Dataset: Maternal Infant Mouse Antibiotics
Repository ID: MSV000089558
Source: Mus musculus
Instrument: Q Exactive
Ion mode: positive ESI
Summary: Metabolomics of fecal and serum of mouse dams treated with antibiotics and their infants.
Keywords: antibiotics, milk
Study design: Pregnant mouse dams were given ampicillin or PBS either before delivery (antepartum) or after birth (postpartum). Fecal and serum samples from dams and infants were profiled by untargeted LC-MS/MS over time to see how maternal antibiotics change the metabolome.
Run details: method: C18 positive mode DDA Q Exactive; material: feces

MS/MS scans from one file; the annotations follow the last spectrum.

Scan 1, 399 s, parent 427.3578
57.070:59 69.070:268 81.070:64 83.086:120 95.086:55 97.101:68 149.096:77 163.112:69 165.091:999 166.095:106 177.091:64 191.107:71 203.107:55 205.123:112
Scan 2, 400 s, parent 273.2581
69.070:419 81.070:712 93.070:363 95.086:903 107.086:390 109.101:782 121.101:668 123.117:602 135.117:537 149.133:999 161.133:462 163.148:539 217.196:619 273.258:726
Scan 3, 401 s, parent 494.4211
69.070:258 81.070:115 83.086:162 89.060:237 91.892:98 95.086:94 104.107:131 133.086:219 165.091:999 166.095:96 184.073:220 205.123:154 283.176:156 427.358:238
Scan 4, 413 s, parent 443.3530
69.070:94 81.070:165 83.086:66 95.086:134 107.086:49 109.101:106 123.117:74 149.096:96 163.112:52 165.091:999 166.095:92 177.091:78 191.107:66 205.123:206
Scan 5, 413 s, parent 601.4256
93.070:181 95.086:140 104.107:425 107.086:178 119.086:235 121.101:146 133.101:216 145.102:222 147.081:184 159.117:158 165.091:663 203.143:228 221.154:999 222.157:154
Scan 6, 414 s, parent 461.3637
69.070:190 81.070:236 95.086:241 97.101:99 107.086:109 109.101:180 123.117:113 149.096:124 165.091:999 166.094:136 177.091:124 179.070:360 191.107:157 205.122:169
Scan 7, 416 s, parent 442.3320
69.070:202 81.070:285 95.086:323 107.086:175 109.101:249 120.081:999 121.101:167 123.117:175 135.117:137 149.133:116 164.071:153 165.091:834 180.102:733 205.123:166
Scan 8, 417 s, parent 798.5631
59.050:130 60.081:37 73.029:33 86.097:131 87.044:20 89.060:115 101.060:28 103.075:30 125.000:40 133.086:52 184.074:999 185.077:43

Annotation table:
1 (427.3578): Ion formula C29H47O2+; adduct and structure open. Likely class: Prenol lipids. Confidence 0.99.
Peak assignments: 57.070 = C4H9+; 69.070 = C5H9+; 81.070 = C6H9+; 83.086 = C6H11+; 95.086 = C7H11+; 97.101 = C7H13+; 149.096 = C10H13O+; 163.112 = C11H15O+; 165.091 = C10H13O2+; 177.091 = C11H13O2+; 191.107 = C12H15O2+; 203.107 = C13H15O2+; 205.123 = C13H17O2+
2 (273.2581): Level 4: C20H33+.
Peak assignments: 69.070 = C5H9+; 81.070 = C6H9+ loss of C14H24; 93.070 = C7H9+ loss of C13H24; 95.086 = C7H11+ loss of C13H22; 107.086 = C8H11+ loss of C12H22; 109.101 = C8H13+ loss of C12H20; 123.117 = C9H15+ loss of C11H18; 135.117 = C10H15+ loss of C10H18; 149.133 = C11H17+ loss of C9H16; 161.133 = C12H17+ loss of C8H16; 163.148 = C12H19+ loss of C8H14; 217.196 = C16H25+ loss of C4H8; 273.258 = precursor
3 (494.4211): Likely formula C30H52O4 ([M+NH4]+, ion C30H56NO4+). Likely class: Prenol lipids. Confidence 0.91.
Peak assignments: 69.070 = C5H9+; 81.070 = C6H9+; 83.086 = C6H11+; 95.086 = C7H11+; 165.091 = C10H13O2+; 184.073 = C9H12O4+•; 205.123 = C13H17O2+; 427.358 = C29H47O2+ loss of CH9NO2
4 (443.3530): Ion formula C29H47O3+; adduct and structure open.
Possible structures (probability): 13'-carboxy-alpha-tocopherol, Cc1c(C)c2c(c(C)c1O)CCC(C)(CCCC(C)CCCC(C)CCCC(C)C(=O)O)O2 as [M+H-H2O]+: 7%; CC(C=O)=CCCC(C)CCCC(C)CCCC1(C)CCc2c(C)c(O)c(C)c(C)c2O1 as [M+H]+ (in silico): 3%; none of these: 90%
Peak assignments: 69.070 = C5H9+; 81.070 = C6H9+; 83.086 = C6H11+; 95.086 = C7H11+; 107.086 = C8H11+; 109.101 = C8H13+; 123.117 = C9H15+; 149.096 = C10H13O+; 163.112 = C11H15O+; 165.091 = C10H13O2+; 177.091 = C11H13O2+; 191.107 = C12H15O2+; 205.123 = C13H17O2+
5 (601.4256): Ion formula C40H57O4+; adduct and structure open.
Peak assignments: 93.070 = C7H9+; 95.086 = C7H11+; 107.086 = C8H11+; 119.086 = C9H11+; 133.101 = C10H13+; 145.102 = C11H13+; 147.081 = C10H11O+; 159.117 = C12H15+; 165.091 = C10H13O2+; 203.143 = C14H19O+; 221.154 = C14H21O2+
6 (461.3637): Ion formula C29H49O4+; adduct and structure open. Confidence 0.98.
Possible structures for C29H48O4 [M+H]+ (probability): 13'-carboxy-alpha-tocopherol, Cc1c(C)c2c(c(C)c1O)CCC(C)(CCCC(C)CCCC(C)CCCC(C)C(=O)O)O2: 17%; Cc1c(C)c2c(c(C=O)c1O)CCC(C)(CCCC(C)CCCC(C)CCCC(C)CO)O2 (in silico): 3%; none of these: 80%
Peak assignments: 69.070 = C5H9+; 81.070 = C6H9+; 95.086 = C7H11+; 97.101 = C7H13+; 107.086 = C8H11+; 109.101 = C8H13+; 123.117 = C9H15+; 149.096 = C10H13O+; 165.091 = C10H13O2+; 177.091 = C11H13O2+; 179.070 = C10H11O3+; 191.107 = C12H15O2+; 205.122 = C13H17O2+
7 (442.3320): Likely formula C28H43NO3 ([M+H]+, ion C28H44NO3+).
Peak assignments: 69.070 = C5H9+; 81.070 = C6H9+; 95.086 = C7H11+; 107.086 = C8H11+; 109.101 = C8H13+; 120.081 = C8H10N+; 123.117 = C9H15+; 135.117 = C10H15+; 149.133 = C11H17+; 164.071 = C9H10NO2+; 165.091 = C10H13O2+; 180.102 = C10H14NO2+; 205.123 = C13H17O2+
8 (798.5631): [M+H]+ of PC 36:4;O, C44H80NO9P. Confidence 0.91.
Peak assignments: 59.050 = C3H7O+; 86.097 = C5H12N+; 184.074 = C5H15NO4P+
